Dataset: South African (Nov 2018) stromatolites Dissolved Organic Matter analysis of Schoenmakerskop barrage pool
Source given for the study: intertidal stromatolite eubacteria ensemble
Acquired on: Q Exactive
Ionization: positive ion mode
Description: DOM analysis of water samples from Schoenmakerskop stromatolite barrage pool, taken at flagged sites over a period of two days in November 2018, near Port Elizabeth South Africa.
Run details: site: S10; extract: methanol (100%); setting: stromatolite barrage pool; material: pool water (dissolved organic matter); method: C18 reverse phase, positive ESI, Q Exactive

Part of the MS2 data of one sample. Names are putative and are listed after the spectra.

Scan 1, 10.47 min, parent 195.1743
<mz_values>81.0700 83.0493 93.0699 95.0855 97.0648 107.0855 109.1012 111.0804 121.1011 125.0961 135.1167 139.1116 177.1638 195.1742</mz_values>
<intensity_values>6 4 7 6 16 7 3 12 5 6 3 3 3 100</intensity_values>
<ion>"C6H9+" "C5H7O+" "C7H9+" "C7H11+" "C6H9O+ (C7H14 lost)" "C8H11+ (C5H12O lost)" "C8H13+ (C5H10O lost)" "C7H11O+ (C6H12 lost)" "" "C8H13O+ (C5H10 lost)" "C10H15+ (C3H8O lost)" "C9H15O+ (C4H8 lost)" "C13H21+ (H2O lost)" "precursor"</ion>
Scan 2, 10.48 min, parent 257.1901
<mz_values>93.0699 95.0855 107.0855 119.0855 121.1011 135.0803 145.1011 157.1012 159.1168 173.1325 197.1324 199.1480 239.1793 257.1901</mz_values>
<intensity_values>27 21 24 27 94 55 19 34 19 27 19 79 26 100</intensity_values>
<ion>"C7H9+" "C7H11+" "C8H11+" "C9H11+" "" "C9H11O+" "C11H13+" "C12H13+" "C12H15+ (C6H10O lost)" "C13H17+ (C5H8O lost)" "C15H17+ (C3H8O lost)" "C15H19+ (C3H6O lost)" "C18H23+ (H2O lost)" "precursor"</ion>
Scan 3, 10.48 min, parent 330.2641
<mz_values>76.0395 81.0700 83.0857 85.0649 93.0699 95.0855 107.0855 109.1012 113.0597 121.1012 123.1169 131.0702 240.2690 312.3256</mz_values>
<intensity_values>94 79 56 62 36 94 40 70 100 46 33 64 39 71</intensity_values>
<ion>"C2H6NO2+" "C6H9+" "C6H11+" "C5H9O+" "C7H9+" "C7H11+" "C8H11+" "C8H13+" "C6H9O2+" "" "C9H15+" "C6H11O3+" "C16H34N+ (C2H2O4 lost)" ""</ion>
Scan 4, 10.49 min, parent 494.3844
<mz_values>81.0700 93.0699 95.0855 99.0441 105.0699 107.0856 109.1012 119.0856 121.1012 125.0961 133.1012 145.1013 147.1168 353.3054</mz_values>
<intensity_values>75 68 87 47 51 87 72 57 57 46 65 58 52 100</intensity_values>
<ion>"C6H9+" "C7H9+" "C7H11+" "C5H7O2+" "C8H9+" "C8H11+" "C8H13+" "C9H11+" "" "C8H13O+" "" "C11H13+" "C11H15+" "C22H41O3+"</ion>
Scan 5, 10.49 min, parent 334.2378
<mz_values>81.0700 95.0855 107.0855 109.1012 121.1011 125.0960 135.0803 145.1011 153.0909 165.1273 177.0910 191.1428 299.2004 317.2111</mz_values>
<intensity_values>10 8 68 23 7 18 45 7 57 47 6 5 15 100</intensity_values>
<ion>"C6H9+" "C7H11+" "C8H11+" "C8H13+" "" "C8H13O+" "C9H11O+" "C11H13+" "C9H13O2+" "C11H17O+" "C11H13O2+" "C13H19O+" "C20H27O2+ (H2O + NH3 lost)" "C20H29O3+ (NH3 lost)"</ion>
Scan 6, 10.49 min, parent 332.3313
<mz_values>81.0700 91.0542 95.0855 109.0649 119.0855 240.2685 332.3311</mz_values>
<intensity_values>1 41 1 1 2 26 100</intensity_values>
<ion>"" "C7H7+" "" "" "C9H11+" "C16H34N+ (C7H8 lost)" "precursor"</ion>
Scan 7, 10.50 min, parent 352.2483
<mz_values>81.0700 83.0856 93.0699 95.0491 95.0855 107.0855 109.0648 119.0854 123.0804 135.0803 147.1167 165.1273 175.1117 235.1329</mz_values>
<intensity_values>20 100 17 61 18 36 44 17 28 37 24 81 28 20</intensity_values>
<ion>"C6H9+" "C6H11+" "C7H9+" "C6H7O+" "C7H11+" "C8H11+" "C7H9O+" "C9H11+" "C8H11O+" "C9H11O+" "C11H15+" "C11H17O+" "C12H15O+" "C14H19O3+"</ion>
Scan 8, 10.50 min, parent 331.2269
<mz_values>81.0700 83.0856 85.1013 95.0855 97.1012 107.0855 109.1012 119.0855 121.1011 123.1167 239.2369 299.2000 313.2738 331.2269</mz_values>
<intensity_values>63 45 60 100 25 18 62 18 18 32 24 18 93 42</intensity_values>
<ion>"C6H9+" "C6H11+" "C6H13+" "C7H11+" "C7H13+" "C8H11+" "C8H13+" "C9H11+" "" "C9H15+" "" "C20H27O2+ (CH4O lost)" "" "precursor"</ion>
Scan 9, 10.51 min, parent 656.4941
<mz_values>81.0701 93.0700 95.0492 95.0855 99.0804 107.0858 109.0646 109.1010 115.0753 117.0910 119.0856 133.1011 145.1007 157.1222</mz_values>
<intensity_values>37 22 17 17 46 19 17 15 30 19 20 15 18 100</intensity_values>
<ion>"C6H9+" "C7H9+" "C6H7O+" "C7H11+" "C6H11O+" "C8H11+" "C7H9O+" "C8H13+" "C6H11O2+" "C6H13O2+" "C9H11+" "" "C11H13+" "C9H17O2+"</ion>
Scan 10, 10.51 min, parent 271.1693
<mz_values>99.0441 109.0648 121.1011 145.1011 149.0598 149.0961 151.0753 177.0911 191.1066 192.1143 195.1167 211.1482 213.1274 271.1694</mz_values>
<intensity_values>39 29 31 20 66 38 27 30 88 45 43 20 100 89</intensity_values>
<ion>"C5H7O2+" "C7H9O+" "" "C11H13+" "C9H9O2+" "C10H13O+" "C9H11O2+" "C11H13O2+ (C7H10 lost)" "C12H15O2+ (C6H8 lost)" "C12H16O2+•" "C15H15+ (C3H8O2 lost)" "C16H19+ (C2H4O2 lost)" "C15H17O+ (C3H6O lost)" "precursor"</ion>
Scan 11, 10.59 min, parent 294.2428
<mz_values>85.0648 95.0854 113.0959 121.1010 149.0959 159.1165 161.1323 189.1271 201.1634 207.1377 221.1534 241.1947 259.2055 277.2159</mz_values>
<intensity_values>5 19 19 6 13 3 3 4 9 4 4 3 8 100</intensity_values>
<ion>"C5H9O+" "C7H11+" "C7H13O+" "" "C10H13O+" "" "" "" "C15H21+ (C3H11NO2 lost)" "C13H19O2+ (C5H13N lost)" "C14H21O2+ (C4H11N lost)" "" "C18H27O+ (H2O + NH3 lost)" "C18H29O2+ (NH3 lost)"</ion>
Scan 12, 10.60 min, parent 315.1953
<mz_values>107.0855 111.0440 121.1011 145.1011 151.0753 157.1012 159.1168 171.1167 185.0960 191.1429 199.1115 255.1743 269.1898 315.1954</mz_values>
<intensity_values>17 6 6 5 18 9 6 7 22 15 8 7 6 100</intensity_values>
<ion>"C8H11+" "C6H7O2+" "" "C11H13+" "C9H11O2+" "C12H13+" "C12H15+" "C13H15+" "C13H13O+" "C13H19O+" "C14H15O+" "C18H23O+ (C2H4O2 lost)" "C19H25O+ (CH2O2 lost)" "precursor"</ion>

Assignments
1 (195.1743): C13H23O+; most likely C13H22O as [M+H]+. No structure assigned.
Structure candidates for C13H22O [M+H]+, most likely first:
3-octylcyclopent-2-en-1-one, CCCCCCCCC1=CC(=O)CC1: 0.14
3-heptylcyclohex-2-en-1-one, CCCCCCCC1=CC(=O)CCC1: 0.07
2-octylcyclopent-2-en-1-one, CCCCCCCCC1=CCCC1=O: 0.05
4-heptylcyclohex-3-en-1-one, CCCCCCCC1=CCC(=O)CC1: 0.03
other: 0.71
2 (257.1901): The ion is C18H25O+. Likely class: Prenol lipids. Confidence 1.00.
3 (330.2641): The ion is C18H36NO4+.
4 (494.3844): The ion is C29H52NO5+. Confidence 0.90.
5 (334.2378): C20H32NO3+; most likely C20H28O3 as [M+NH4]+. No structure assigned. Confidence 0.96.
Structure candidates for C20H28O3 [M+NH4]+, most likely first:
5,6-epoxyretinoate, CC(C=CC12OC1(C)CCCC2(C)C)=CC=CC(C)=CC(=O)O: 0.19
CC(C=CC=C(C)C1C=C2C(C)(C)CCCC2(C)O1)=CC(=O)O: 0.05
CC(C=CC1C(C)C(=O)CCC1(C)C)=CC=CC(C)=CC(=O)O: 0.03
other: 0.73
6 (332.3313): The ion is C23H42N+. Confidence 1.00.
7 (352.2483): C20H34NO4+; most likely C20H30O4 as [M+NH4]+. No structure assigned. Confidence 0.96.
8 (331.2269): The ion is C21H31O3+.
9 (656.4941): C33H70NO11+; most likely C33H66O11 as [M+NH4]+. No structure assigned.
Structure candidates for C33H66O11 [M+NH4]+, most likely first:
C=CCOCC(C)OCC(C)OCC(C)OCC(C)OCC(C)OCC(C)OCC(C)OCC(C)OCC(C)OCC(C)O (in silico): 0.07
C=CCOC(C)COC(C)COC(C)COC(C)COC(C)COC(C)COC(C)COC(C)COC(C)COC(C)CO (in silico): 0.04
other: 0.89
10 (271.1693): The ion is C18H23O2+.
11 (294.2428): C18H32NO2+; most likely C18H28O2 as [M+NH4]+. No structure assigned. Confidence 0.98.
12 (315.1953): The ion is C20H27O3+. Confidence 1.00.
